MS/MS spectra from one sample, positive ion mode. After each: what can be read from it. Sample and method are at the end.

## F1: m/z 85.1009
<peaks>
* 43.054   999 C3H7+ (loss of C3H6)
* 41.040   707
* 55.053   596 C4H7+ (loss of C2H6)
* 41.063   45
* 55.085   21
</peaks>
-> Composition C6H13+; not identified further. Estimated probability 0.92. RT = 25.0 min

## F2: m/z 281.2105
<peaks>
* 71.085   999 C5H11+
* 81.069   776 C6H9+
* 57.070   756 C4H9+
* 43.054   602 C3H7+
* 109.064   280 C7H9O+
* 85.101   217 C6H13+
* 155.068   72
* 41.039   63 C3H5+
* 127.073   47
* 135.110   46
* 254.245   41
* 148.988   31
* 81.103   30
* 55.052   29
* 221.070   28
* 95.084   24
* 59.049   19
* 67.054   18
* 263.254   16
* 71.032   16
* 95.094   11
</peaks>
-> Composition C17H29O3+; not identified further. Estimated probability 0.99. RT = 25.1 min

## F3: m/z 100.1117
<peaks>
* 72.080   999 C4H10N+ (loss of C2H4)
* 44.050   784 C2H6N+ (loss of C4H8)
* 83.085   683 C6H11+ (loss of NH3)
* 44.013   553
* 55.054   388 C4H7+ (loss of C2H7N)
* 55.018   268
* 70.065   138 C4H8N+ (loss of C2H6)
* 54.043   59
* 83.110   49
</peaks>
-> Composition C6H14N+; not identified further. Estimated probability 1.00. RT = 25.2 min

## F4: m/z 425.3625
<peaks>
* 71.085   999 C5H11+ (piece *CCC(C)C)
* 155.070   845 C8H11O3+
* 85.101   525 C6H13+ (piece *CCCC(C)C)
* 57.070   494 C4H9+ (piece *CC(C)C)
* 127.075   174 C7H11O2+
* 109.064   158 C7H9O+
* 81.070   141 C6H9+
* 43.054   71
* 127.147   40 C9H19+ (piece *CCCCCCC(C)C)
</peaks>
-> C26H48O4, seen as [M+H]+. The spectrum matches DINCH, CC(C)CCCCCCOC(=O)C1CCCCC1C(=O)OCCCCCCC(C)C (MSI level 2). Stereochemistry is not determined. RT = 25.3 min

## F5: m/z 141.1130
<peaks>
* 42.034   999 C2H4N+ (loss of C4H9N3)
* 85.076   690 C4H9N2+ (loss of C2H4N2)
* 44.050   256 C2H6N+ (loss of C4H7N3)
* 112.086   243
* 58.066   138 C3H8N+ (loss of C3H5N3)
* 54.035   84
* 123.055   66
* 41.038   61
* 71.060   52 C3H7N2+ (loss of C3H6N2)
* 56.050   28
* 69.043   27
* 85.117   23
</peaks>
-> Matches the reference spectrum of Methenamine. Formula C6H12N4, ion [M+H]+, structure C1N2CN3CN1CN(C2)C3. RT = 25.3 min

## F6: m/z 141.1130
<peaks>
* 42.034   999 C2H4N+ (loss of C4H9N3)
* 112.085   744
* 85.076   478 C4H9N2+ (loss of C2H4N2)
* 44.050   249 C2H6N+ (loss of C4H7N3)
* 71.061   196 C3H7N2+ (loss of C3H6N2)
* 58.064   172
* 141.112   109
* 69.045   87 C3H5N2+ (loss of C3H8N2)
* 41.039   74
* 67.935   40
* 123.053   35
* 42.065   26
* 67.057   19
* 85.120   14
* 44.074   12
</peaks>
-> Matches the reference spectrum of Methenamine. Formula C6H12N4, ion [M+H]+, structure C1N2CN3CN1CN(C2)C3. RT = 25.3 min

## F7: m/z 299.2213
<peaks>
* 155.071   999 C8H11O3+
* 57.071   472 C4H9+
* 81.071   418
* 127.075   336 C7H11O2+
* 71.086   261 C5H11+
* 85.101   143 C6H13+
* 109.067   124
* 189.067   35
* 155.119   30
* 286.003   26
</peaks>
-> Ion C17H31O4+, likely [M+H]+ of C17H30O4; structure open. Estimated probability 0.99. RT = 25.4 min.
Structure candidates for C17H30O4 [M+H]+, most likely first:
  2-(7-methyloctoxycarbonyl)cyclohexane-1-carboxylic acid, CC(C)CCCCCCOC(=O)C1CCCCC1C(=O)O (in silico) (0.07)
  Mono-isononyl-cyclohexane-1,2-dicarboxylate, CCCCC(C)CCCOC(=O)C1CCCCC1C(=O)O (0.05)
  other (0.88)

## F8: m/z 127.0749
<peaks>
* 81.071   999 C6H9+ (loss of CH2O2)
* 43.055   618 C3H7+ (loss of C4H4O2)
* 79.055   225 C6H7+ (loss of CH4O2)
* 57.071   184 C4H9+ (loss of C3H2O2)
* 55.017   105 C3H3O+ (loss of C4H8O)
* 99.092   89
* 43.020   63
* 55.051   62
* 65.037   57
* 41.036   11
* 79.091   10
</peaks>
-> Composition C7H11O2+; not identified further. Estimated probability 1.00. RT = 25.4 min

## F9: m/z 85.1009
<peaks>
* 43.054   999 C3H7+ (loss of C3H6)
* 41.040   757 C3H5+ (loss of C3H8)
* 54.036   535
* 41.070   29
</peaks>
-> Composition C6H13+; not identified further. Estimated probability 1.00. RT = 25.6 min

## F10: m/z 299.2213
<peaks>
* 109.066   999 C7H9O+
* 81.070   726 C6H9+
* 155.069   484 C8H11O3+
* 111.077   352
* 71.085   346 C5H11+
* 67.056   343
* 127.075   273 C7H11O2+
* 43.054   268 C3H7+
* 267.072   215
* 85.100   210
* 109.100   193 C8H13+
* 60.052   150
* 156.125   74
* 67.082   41
* 281.286   38
* 111.120   23
* 60.077   17
* 155.120   17
* 127.107   15
* 267.122   15
* 67.099   14
* 127.126   11
</peaks>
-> Ion C17H31O4+, likely [M+H]+ of C17H30O4; structure open. Estimated probability 0.94. RT = 25.7 min.
Structure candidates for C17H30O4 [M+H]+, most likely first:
  2-(7-methyloctoxycarbonyl)cyclohexane-1-carboxylic acid, CC(C)CCCCCCOC(=O)C1CCCCC1C(=O)O (in silico) (0.07)
  Mono-isononyl-cyclohexane-1,2-dicarboxylate, CCCCC(C)CCCOC(=O)C1CCCCC1C(=O)O (0.05)
  other (0.88)

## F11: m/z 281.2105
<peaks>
* 57.071   999 C4H9+
* 71.086   617 C5H11+
* 81.070   607 C6H9+
* 43.055   467 C3H7+
* 85.101   321 C6H13+
* 109.065   109 C7H9O+
* 127.073   107
* 155.071   59 C8H11O3+
* 80.947   24
* 53.039   22
* 105.034   16
* 99.081   15
</peaks>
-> Composition C17H29O3+; not identified further. Estimated probability 0.99. RT = 25.7 min

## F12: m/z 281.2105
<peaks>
* 57.070   999 C4H9+
* 71.086   874 C5H11+
* 81.070   684 C6H9+
* 43.055   495 C3H7+
* 85.101   240 C6H13+
* 109.063   225
* 127.075   149 C7H11O2+
* 53.036   34
* 155.069   25
* 99.079   20
</peaks>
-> Composition C17H29O3+; not identified further. Estimated probability 0.99. RT = 25.7 min

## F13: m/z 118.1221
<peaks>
* 58.066   999 C3H8N+ (loss of C3H8O)
* 59.074   776
* 72.082   395 C4H10N+ (loss of C2H6O)
* 45.034   378 C2H5O+ (loss of C4H11N)
* 44.050   330 C2H6N+ (loss of C4H10O)
* 118.120   120
* 100.111   90 C6H14N+ (loss of H2O)
* 74.092   69
* 86.098   38
* 45.064   15
</peaks>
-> C6H15NO, [M+H]+: N,N-Diethylethanolamine or an isomer (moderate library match). CCN(CC)CCO. RT = 25.8 min

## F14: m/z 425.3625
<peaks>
* 71.086   999 C5H11+ (piece *CCC(C)C)
* 155.071   907 C8H11O3+
* 85.102   541 C6H13+ (piece *CCCC(C)C)
* 57.071   540 C4H9+ (piece *CC(C)C)
* 127.076   177 C7H11O2+
* 109.065   150 C7H9O+
* 81.071   142 C6H9+
* 43.055   84
* 127.148   46 C9H19+ (piece *CCCCCCC(C)C)
</peaks>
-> Level 2: DINCH | C26H48O4 | [M+H]+ | CC(C)CCCCCCOC(=O)C1CCCCC1C(=O)OCCCCCCC(C)C No standard was run, so an isomer is possible. RT = 25.8 min

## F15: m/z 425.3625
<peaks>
* 71.086   999 C5H11+ (piece *CCC(C)C)
* 155.071   819 C8H11O3+
* 85.102   524 C6H13+ (piece *CCCC(C)C)
* 57.071   514 C4H9+ (piece *CC(C)C)
* 127.076   194 C7H11O2+
* 109.065   143 C7H9O+
* 81.071   123 C6H9+
* 43.055   83
* 127.148   39 C9H19+ (piece *CCCCCCC(C)C)
</peaks>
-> Putatively DINCH (C26H48O4, [M+H]+): CC(C)CCCCCCOC(=O)C1CCCCC1C(=O)OCCCCCCC(C)C Stereochemistry is not determined. RT = 25.8 min

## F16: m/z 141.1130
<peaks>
* 42.034   999 C2H4N+ (loss of C4H9N3)
* 112.087   587 C5H10N3+ (loss of CH3N)
* 85.076   519 C4H9N2+ (loss of C2H4N2)
* 58.065   167 C3H8N+ (loss of C3H5N3)
* 44.049   134 C2H6N+ (loss of C4H7N3)
* 71.059   132
* 141.113   88 precursor
* 98.070   82
* 83.059   61
* 112.036   58
* 41.039   39
* 85.111   23
* 42.065   19
* 45.021   10
</peaks>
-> C6H12N4, seen as [M+H]+. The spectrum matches Methenamine, C1N2CN3CN1CN(C2)C3 (MSI level 2). RT = 25.9 min

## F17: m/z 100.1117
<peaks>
* 44.049   999 C2H6N+ (loss of C4H8)
* 44.011   221
* 72.076   169
* 41.039   146 C3H5+ (loss of C3H9N)
* 83.084   133
* 72.085   76
* 43.053   58
</peaks>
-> Composition C6H14N+; not identified further. Estimated probability 0.95. RT = 25.9 min.
Structure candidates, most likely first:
  N,N-Diethylethanolamine, CCN(CC)CCO as [M+H-H2O]+ (0.30)
  N-ethylpyrrolidine, CCN1CCCC1 as [M+H]+ (0.04)
  other (0.66)

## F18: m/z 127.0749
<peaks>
* 81.070   999 C6H9+ (loss of CH2O2)
* 79.055   253 C6H7+ (loss of CH4O2)
* 43.056   239
* 57.070   139 C4H9+ (loss of C3H2O2)
* 43.019   130 C2H3O+ (loss of C5H8O)
* 55.055   44 C4H7+ (loss of C3H4O2)
* 41.039   43 C3H5+ (loss of C4H6O2)
</peaks>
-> Composition C7H11O2+; not identified further. Estimated probability 1.00. RT = 26.0 min

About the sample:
Source: Homo sapiens
Acquired on: 6545 Q-TOF LC/MS
Sample metadata: blank injection
Study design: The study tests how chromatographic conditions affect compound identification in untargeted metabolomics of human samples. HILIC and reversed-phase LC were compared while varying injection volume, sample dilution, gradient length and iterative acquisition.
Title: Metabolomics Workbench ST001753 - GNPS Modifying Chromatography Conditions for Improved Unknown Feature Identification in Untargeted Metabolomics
Tags: GNPS
Accession: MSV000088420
